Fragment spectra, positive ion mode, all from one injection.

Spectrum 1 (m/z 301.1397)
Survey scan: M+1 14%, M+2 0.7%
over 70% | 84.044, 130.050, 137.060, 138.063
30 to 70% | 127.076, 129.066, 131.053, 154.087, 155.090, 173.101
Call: Likely formula C13H20N2O6 ([M+H]+, ion C13H21N2O6+). It comes off at 4.6 min. CE 35.
Annotated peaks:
154.087 C8H12NO2+
137.060 C8H9O2+
130.050 C5H8NO3+
129.066 C5H9N2O2+
127.076 C7H11O2+
84.044 C4H6NO+

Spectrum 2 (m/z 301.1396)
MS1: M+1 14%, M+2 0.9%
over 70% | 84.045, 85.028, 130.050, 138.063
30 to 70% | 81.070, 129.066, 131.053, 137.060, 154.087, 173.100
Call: Likely formula C13H20N2O6 ([M+H]+, ion C13H21N2O6+). Likely class: Carboxylic acids and derivatives. It comes off at 4.6 min. CE 35.
Annotated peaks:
154.087 C8H12NO2+
137.060 C8H9O2+
130.050 C5H8NO3+
129.066 C5H9N2O2+
85.028 C4H5O2+
84.045 C4H6NO+
81.070 C6H9+

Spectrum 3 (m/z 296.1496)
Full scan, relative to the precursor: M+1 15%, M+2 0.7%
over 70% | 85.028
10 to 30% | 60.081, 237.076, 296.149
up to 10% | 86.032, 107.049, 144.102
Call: Ion formula C15H22NO5+; adduct and structure open. It comes off at 4.7 min. CE 35.
Annotated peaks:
296.149 C15H22NO5+ precursor
237.076 C12H13O5+ loss of C3H9N
144.102 C7H14NO2+
107.049 C7H7O+
85.028 C4H5O2+
60.081 C3H10N+

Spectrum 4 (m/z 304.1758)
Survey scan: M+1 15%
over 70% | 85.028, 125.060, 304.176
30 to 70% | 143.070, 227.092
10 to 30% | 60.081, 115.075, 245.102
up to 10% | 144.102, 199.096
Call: [M+H]+ of CAR 7:1;O2, C14H25NO6 (rule-based lipid annotation). It comes off at 4.7 min. CE 35.
Annotated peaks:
304.176 C14H26NO6+ precursor
245.102 C11H17O6+ loss of C3H9N
227.092 C11H15O5+ loss of C3H11NO
199.096 C10H15O4+
144.102 C7H14NO2+
143.070 C7H11O3+
125.060 C7H9O2+
115.075 C6H11O2+
85.028 C4H5O2+
60.081 C3H10N+

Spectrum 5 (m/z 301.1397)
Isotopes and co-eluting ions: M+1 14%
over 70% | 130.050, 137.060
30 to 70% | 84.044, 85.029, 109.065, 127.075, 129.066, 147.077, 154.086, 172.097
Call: Likely formula C13H20N2O6 ([M+H]+, ion C13H21N2O6+). Likely class: Carboxylic acids and derivatives. It comes off at 4.6 min. CE 35.
Annotated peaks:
172.097 C8H14NO3+
154.086 C8H12NO2+
147.077 C5H11N2O3+
137.060 C8H9O2+
130.050 C5H8NO3+
129.066 C5H9N2O2+
127.075 C7H11O2+
109.065 C7H9O+
85.029 C4H5O2+
84.044 C4H6NO+

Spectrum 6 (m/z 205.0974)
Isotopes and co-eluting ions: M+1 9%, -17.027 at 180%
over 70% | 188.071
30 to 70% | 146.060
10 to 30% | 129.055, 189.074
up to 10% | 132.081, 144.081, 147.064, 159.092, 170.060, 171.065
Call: [M+H]+ of Tryptophan (C11H12N2O2); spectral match. NC(Cc1c[nH]c2ccccc12)C(=O)O Alternative with the same formula: O=C(O)CNCc1c[nH]c2ccccc12. It comes off at 4.6 min. CE 35.
Annotated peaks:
188.071 C11H10NO2+ loss of NH3
170.060 C11H8NO+ loss of H2O + NH3
159.092 C10H11N2+ loss of CH2O2
146.060 C9H8NO+ loss of C2H5NO
144.081 C10H10N+ loss of CH3NO2
132.081 C9H10N+ loss of C2H3NO2

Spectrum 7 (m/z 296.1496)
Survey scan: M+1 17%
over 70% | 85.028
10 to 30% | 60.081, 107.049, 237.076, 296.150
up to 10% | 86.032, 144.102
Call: Ion formula C15H22NO5+; adduct and structure open. Likely class: Fatty Acyls. It comes off at 4.6 min. CE 35.
Annotated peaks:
296.150 C15H22NO5+ precursor
237.076 C12H13O5+ loss of C3H9N
107.049 C7H7O+
85.028 C4H5O2+
60.081 C3H10N+

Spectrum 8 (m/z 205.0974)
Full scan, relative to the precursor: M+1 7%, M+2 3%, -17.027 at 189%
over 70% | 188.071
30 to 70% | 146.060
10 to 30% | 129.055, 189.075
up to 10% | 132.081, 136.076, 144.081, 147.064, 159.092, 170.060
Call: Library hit: Tryptophan; C11H12N2O2; [M+H]+; c1[nH]c2ccccc2c1CC(N)C(=O)O. Ambiguous: O=C(O)CNCc1c[nH]c2ccccc12 fits too. It comes off at 4.7 min. CE 35.
Annotated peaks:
188.071 C11H10NO2+ loss of NH3
170.060 C11H8NO+ loss of H2O + NH3
159.092 C10H11N2+ loss of CH2O2
146.060 C9H8NO+ loss of C2H5NO
144.081 C10H10N+ loss of CH3NO2
132.081 C9H10N+ loss of C2H3NO2

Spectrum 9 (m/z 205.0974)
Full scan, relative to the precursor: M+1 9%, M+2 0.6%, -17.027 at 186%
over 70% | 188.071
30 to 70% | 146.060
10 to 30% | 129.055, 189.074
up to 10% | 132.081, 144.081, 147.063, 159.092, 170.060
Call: C11H12N2O2, seen as [M+H]+. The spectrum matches Tryptophan, NC(Cc1c[nH]c2ccccc12)C(=O)O (MSI level 2). The isomer O=C(O)CNCc1c[nH]c2ccccc12 fits about as well. It comes off at 4.6 min. CE 35.
Annotated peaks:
188.071 C11H10NO2+ loss of NH3
170.060 C11H8NO+ loss of H2O + NH3
159.092 C10H11N2+ loss of CH2O2
146.060 C9H8NO+ loss of C2H5NO
144.081 C10H10N+ loss of CH3NO2
132.081 C9H10N+ loss of C2H3NO2

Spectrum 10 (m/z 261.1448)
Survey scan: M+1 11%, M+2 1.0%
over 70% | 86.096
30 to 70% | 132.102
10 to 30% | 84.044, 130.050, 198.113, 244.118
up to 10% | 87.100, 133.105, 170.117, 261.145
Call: Neutral formula C11H20N2O5 ([M+H]+); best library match gamma-Glutamylleucine, SMILES CC(C)CC(N=C(O)CCC(N)C(=O)O)C(=O)O. Stereochemistry is not determined. It comes off at 4.5 min. CE 35.
Annotated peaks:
261.145 C11H21N2O5+ precursor
244.118 C11H18NO5+ loss of NH3
198.113 C10H16NO3+ loss of CH5NO2
170.117 C9H16NO2+ loss of C2H5NO3
132.102 C6H14NO2+
130.050 C5H8NO3+
86.096 C5H12N+
84.044 C4H6NO+

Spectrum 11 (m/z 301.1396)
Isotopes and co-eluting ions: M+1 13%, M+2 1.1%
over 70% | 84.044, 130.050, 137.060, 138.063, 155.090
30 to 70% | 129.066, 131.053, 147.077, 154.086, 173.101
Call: Likely formula C13H20N2O6 ([M+H]+, ion C13H21N2O6+). It comes off at 4.6 min. CE 35.
Annotated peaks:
154.086 C8H12NO2+
147.077 C5H11N2O3+
137.060 C8H9O2+
130.050 C5H8NO3+
129.066 C5H9N2O2+
84.044 C4H6NO+

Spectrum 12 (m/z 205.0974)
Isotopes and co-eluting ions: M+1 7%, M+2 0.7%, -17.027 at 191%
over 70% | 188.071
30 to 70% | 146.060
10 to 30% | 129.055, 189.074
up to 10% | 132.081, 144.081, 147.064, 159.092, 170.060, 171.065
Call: Level 2: Tryptophan | C11H12N2O2 | [M+H]+ | NC(Cc1c[nH]c2ccccc12)C(=O)O Alternative with the same formula: O=C(O)CNCc1c[nH]c2ccccc12. It comes off at 4.6 min. CE 35.
Annotated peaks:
188.071 C11H10NO2+ loss of NH3
170.060 C11H8NO+ loss of H2O + NH3
159.092 C10H11N2+ loss of CH2O2
146.060 C9H8NO+ loss of C2H5NO
144.081 C10H10N+ loss of CH3NO2
132.081 C9H10N+ loss of C2H3NO2

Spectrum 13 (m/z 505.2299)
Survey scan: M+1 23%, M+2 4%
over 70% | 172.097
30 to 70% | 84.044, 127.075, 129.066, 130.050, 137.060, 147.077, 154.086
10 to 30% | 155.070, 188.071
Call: Likely formula C24H32N4O8 ([M+H]+, ion C24H33N4O8+). Likely class: Carboxylic acids and derivatives. It comes off at 4.6 min. CE 35.
Annotated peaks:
188.071 C11H10NO2+
172.097 C8H14NO3+
155.070 C8H11O3+
154.086 C8H12NO2+
147.077 C5H11N2O3+
137.060 C8H9O2+
130.050 C5H8NO3+
129.066 C5H9N2O2+
127.075 C7H11O2+
84.044 C4H6NO+

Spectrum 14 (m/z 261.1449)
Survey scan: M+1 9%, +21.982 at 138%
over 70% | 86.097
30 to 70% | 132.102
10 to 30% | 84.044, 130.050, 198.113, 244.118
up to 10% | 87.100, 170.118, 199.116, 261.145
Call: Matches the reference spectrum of gamma-Glutamylleucine. Formula C11H20N2O5, ion [M+H]+, structure CC(C)CC(N=C(O)CCC(N)C(=O)O)C(=O)O. No standard was run, so an isomer is possible. It comes off at 4.6 min. CE 35.
Annotated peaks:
261.145 C11H21N2O5+ precursor
244.118 C11H18NO5+ loss of NH3
198.113 C10H16NO3+ loss of CH5NO2
170.118 C9H16NO2+ loss of C2H5NO3
132.102 C6H14NO2+
130.050 C5H8NO3+
86.097 C5H12N+
84.044 C4H6NO+

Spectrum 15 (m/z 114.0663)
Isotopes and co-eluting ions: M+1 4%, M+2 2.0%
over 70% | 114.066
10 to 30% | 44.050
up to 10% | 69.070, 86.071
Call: Likely formula C4H7N3O ([M+H]+, ion C4H8N3O+). It comes off at 4.6 min. CE 35.
Annotated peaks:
114.066 C4H8N3O+ precursor
86.071 C3H8N3+ loss of CO
44.050 C2H6N+ loss of C2H2N2O
Structure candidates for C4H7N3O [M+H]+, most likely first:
Creatinine, CN1CC(=O)NC1=N (0.35)
something else (0.65)

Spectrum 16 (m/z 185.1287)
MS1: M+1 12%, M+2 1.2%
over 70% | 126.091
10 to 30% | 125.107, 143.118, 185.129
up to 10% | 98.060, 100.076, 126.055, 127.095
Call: Ion formula C9H17N2O2+; adduct and structure open. It comes off at 4.6 min. CE 35.
Annotated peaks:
185.129 C9H17N2O2+ precursor
143.118 C7H15N2O+ loss of C2H2O
126.091 C7H12NO+ loss of C2H5NO
125.107 C7H13N2+ loss of C2H4O2
100.076 C5H10NO+ loss of C4H7NO

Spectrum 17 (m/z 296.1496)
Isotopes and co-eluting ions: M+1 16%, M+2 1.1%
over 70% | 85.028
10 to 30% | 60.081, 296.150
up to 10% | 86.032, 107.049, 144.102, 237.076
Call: Ion formula C15H22NO5+; adduct and structure open. It comes off at 4.6 min. CE 35.
Annotated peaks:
296.150 C15H22NO5+ precursor
237.076 C12H13O5+ loss of C3H9N
107.049 C7H7O+
85.028 C4H5O2+
60.081 C3H10N+

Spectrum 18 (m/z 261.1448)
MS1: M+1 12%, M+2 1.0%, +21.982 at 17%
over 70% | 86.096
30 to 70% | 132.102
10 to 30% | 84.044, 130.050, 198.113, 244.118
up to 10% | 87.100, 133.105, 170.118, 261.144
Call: Neutral formula C11H20N2O5 ([M+H]+); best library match gamma-Glutamylleucine, SMILES NC(CCC(O)=NC(CC(C)C)C(=O)O)C(=O)O. Stereochemistry is not determined. It comes off at 4.6 min. CE 35.
Annotated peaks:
261.144 C11H21N2O5+ precursor
244.118 C11H18NO5+ loss of NH3
198.113 C10H16NO3+ loss of CH5NO2
170.118 C9H16NO2+ loss of C2H5NO3
132.102 C6H14NO2+
130.050 C5H8NO3+
86.096 C5H12N+
84.044 C4H6NO+

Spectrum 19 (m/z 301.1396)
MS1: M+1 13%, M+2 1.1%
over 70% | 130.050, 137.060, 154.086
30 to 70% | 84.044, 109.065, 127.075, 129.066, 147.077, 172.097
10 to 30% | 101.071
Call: Likely formula C13H20N2O6 ([M+H]+, ion C13H21N2O6+). It comes off at 4.6 min. CE 35.
Annotated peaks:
172.097 C8H14NO3+
154.086 C8H12NO2+
147.077 C5H11N2O3+
137.060 C8H9O2+
130.050 C5H8NO3+
129.066 C5H9N2O2+
127.075 C7H11O2+
109.065 C7H9O+
101.071 C4H9N2O+
84.044 C4H6NO+

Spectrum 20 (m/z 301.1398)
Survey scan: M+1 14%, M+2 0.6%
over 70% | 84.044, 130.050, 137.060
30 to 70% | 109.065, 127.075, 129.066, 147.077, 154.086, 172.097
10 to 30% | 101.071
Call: Likely formula C13H20N2O6 ([M+H]+, ion C13H21N2O6+). It comes off at 4.6 min. CE 35.
Annotated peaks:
172.097 C8H14NO3+
154.086 C8H12NO2+
147.077 C5H11N2O3+
137.060 C8H9O2+
130.050 C5H8NO3+
129.066 C5H9N2O2+
127.075 C7H11O2+
109.065 C7H9O+
101.071 C4H9N2O+
84.044 C4H6NO+

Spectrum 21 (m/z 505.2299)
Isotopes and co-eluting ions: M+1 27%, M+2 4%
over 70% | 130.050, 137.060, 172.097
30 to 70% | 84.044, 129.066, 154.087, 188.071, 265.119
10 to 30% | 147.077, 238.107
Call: Likely formula C24H32N4O8 ([M+H]+, ion C24H33N4O8+). It comes off at 4.6 min. CE 35.
Annotated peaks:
265.119 C13H17N2O4+
238.107 C12H16NO4+
188.071 C11H10NO2+
172.097 C8H14NO3+
154.087 C8H12NO2+
147.077 C5H11N2O3+
137.060 C8H9O2+
130.050 C5H8NO3+
129.066 C5H9N2O2+
84.044 C4H6NO+

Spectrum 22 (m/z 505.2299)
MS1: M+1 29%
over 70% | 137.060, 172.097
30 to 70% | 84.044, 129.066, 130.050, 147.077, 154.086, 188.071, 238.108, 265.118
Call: Likely formula C24H32N4O8 ([M+H]+, ion C24H33N4O8+). It comes off at 4.6 min. CE 35.
Annotated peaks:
265.118 C13H17N2O4+
238.108 C12H16NO4+
188.071 C11H10NO2+
172.097 C8H14NO3+
154.086 C8H12NO2+
147.077 C5H11N2O3+
137.060 C8H9O2+
130.050 C5H8NO3+
129.066 C5H9N2O2+
84.044 C4H6NO+

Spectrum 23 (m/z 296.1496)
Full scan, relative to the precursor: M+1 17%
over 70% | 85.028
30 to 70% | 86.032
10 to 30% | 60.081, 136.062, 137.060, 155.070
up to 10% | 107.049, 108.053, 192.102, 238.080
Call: Ion formula C15H22NO5+; adduct and structure open. It comes off at 4.7 min. CE 35.
Annotated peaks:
155.070 C8H11O3+
137.060 C8H9O2+
107.049 C7H7O+
85.028 C4H5O2+
60.081 C3H10N+
Structure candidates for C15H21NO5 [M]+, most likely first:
4-hydroxyphenylacetoylcarnitine, C[N+](C)(C)CC(CC(=O)[O-])OC(=O)Cc1ccc(O)cc1 (0.10)
something else (0.90)

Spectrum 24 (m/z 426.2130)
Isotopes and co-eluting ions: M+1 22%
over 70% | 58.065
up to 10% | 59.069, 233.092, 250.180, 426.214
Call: Ion formula C21H32NO8+; adduct and structure open. It comes off at 4.7 min. CE 35.
Annotated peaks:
426.214 C21H32NO8+ precursor
58.065 C3H8N+

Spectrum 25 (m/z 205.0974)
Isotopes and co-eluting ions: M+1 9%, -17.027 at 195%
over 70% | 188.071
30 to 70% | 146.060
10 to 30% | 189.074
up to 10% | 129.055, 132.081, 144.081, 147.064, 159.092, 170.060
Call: Level 2: Tryptophan | C11H12N2O2 | [M+H]+ | NC(Cc1c[nH]c2ccccc12)C(=O)O The spectrum does not separate it from O=C(O)CNCc1c[nH]c2ccccc12. It comes off at 4.6 min. CE 35.
Annotated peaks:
188.071 C11H10NO2+ loss of NH3
170.060 C11H8NO+ loss of H2O + NH3
159.092 C10H11N2+ loss of CH2O2
146.060 C9H8NO+ loss of C2H5NO
144.081 C10H10N+ loss of CH3NO2
132.081 C9H10N+ loss of C2H3NO2

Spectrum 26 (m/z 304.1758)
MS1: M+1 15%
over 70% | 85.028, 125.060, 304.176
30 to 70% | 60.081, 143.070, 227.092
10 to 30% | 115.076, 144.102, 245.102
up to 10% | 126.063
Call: CAR 7:1;O2, C14H25NO6, [M+H]+; acylcarnitine by its class-specific fragments. It comes off at 4.7 min. CE 35.
Annotated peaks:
304.176 C14H26NO6+ precursor
245.102 C11H17O6+ loss of C3H9N
227.092 C11H15O5+ loss of C3H11NO
144.102 C7H14NO2+
143.070 C7H11O3+
125.060 C7H9O2+
115.076 C6H11O2+
85.028 C4H5O2+
60.081 C3H10N+

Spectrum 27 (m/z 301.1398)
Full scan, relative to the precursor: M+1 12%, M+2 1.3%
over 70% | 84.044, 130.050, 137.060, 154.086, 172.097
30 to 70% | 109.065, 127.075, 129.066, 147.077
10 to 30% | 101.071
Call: Likely formula C13H20N2O6 ([M+H]+, ion C13H21N2O6+). Likely class: Carboxylic acids and derivatives. It comes off at 4.6 min. CE 35.
Annotated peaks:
172.097 C8H14NO3+
154.086 C8H12NO2+
147.077 C5H11N2O3+
137.060 C8H9O2+
130.050 C5H8NO3+
129.066 C5H9N2O2+
127.075 C7H11O2+
109.065 C7H9O+
101.071 C4H9N2O+
84.044 C4H6NO+

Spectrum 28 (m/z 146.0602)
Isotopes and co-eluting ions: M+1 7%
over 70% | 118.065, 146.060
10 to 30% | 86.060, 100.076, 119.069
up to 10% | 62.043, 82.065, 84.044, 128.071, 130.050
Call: Ion formula C9H8NO+; adduct and structure open. May be an in-source fragment. It comes off at 4.6 min. CE 35.
Annotated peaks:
146.060 C9H8NO+ precursor
118.065 C8H8N+ loss of CO

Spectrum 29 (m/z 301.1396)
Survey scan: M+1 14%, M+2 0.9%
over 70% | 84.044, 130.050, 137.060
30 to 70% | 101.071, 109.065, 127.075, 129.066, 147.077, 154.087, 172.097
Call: Likely formula C13H20N2O6 ([M+H]+, ion C13H21N2O6+). Likely class: Carboxylic acids and derivatives. It comes off at 4.6 min. CE 35.
Annotated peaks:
172.097 C8H14NO3+
154.087 C8H12NO2+
147.077 C5H11N2O3+
137.060 C8H9O2+
130.050 C5H8NO3+
129.066 C5H9N2O2+
127.075 C7H11O2+
109.065 C7H9O+
101.071 C4H9N2O+
84.044 C4H6NO+

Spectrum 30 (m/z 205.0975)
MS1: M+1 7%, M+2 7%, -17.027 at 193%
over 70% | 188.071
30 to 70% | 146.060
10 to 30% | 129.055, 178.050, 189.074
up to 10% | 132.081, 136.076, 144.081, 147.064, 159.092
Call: C11H12N2O2, [M+H]+: Tryptophan or an isomer (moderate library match). NC(Cc1c[nH]c2ccccc12)C(=O)O Could also be O=C(O)CNCc1c[nH]c2ccccc12. It comes off at 4.7 min. CE 35.
Annotated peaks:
188.071 C11H10NO2+ loss of NH3
159.092 C10H11N2+ loss of CH2O2
146.060 C9H8NO+ loss of C2H5NO
144.081 C10H10N+ loss of CH3NO2
132.081 C9H10N+ loss of C2H3NO2

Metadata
Acquired on: Thermo Orbitrap Exploris 480
Preparation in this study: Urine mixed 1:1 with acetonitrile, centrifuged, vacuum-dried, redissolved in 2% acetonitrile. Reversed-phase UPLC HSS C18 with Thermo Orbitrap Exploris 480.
Run type: pooled QC
This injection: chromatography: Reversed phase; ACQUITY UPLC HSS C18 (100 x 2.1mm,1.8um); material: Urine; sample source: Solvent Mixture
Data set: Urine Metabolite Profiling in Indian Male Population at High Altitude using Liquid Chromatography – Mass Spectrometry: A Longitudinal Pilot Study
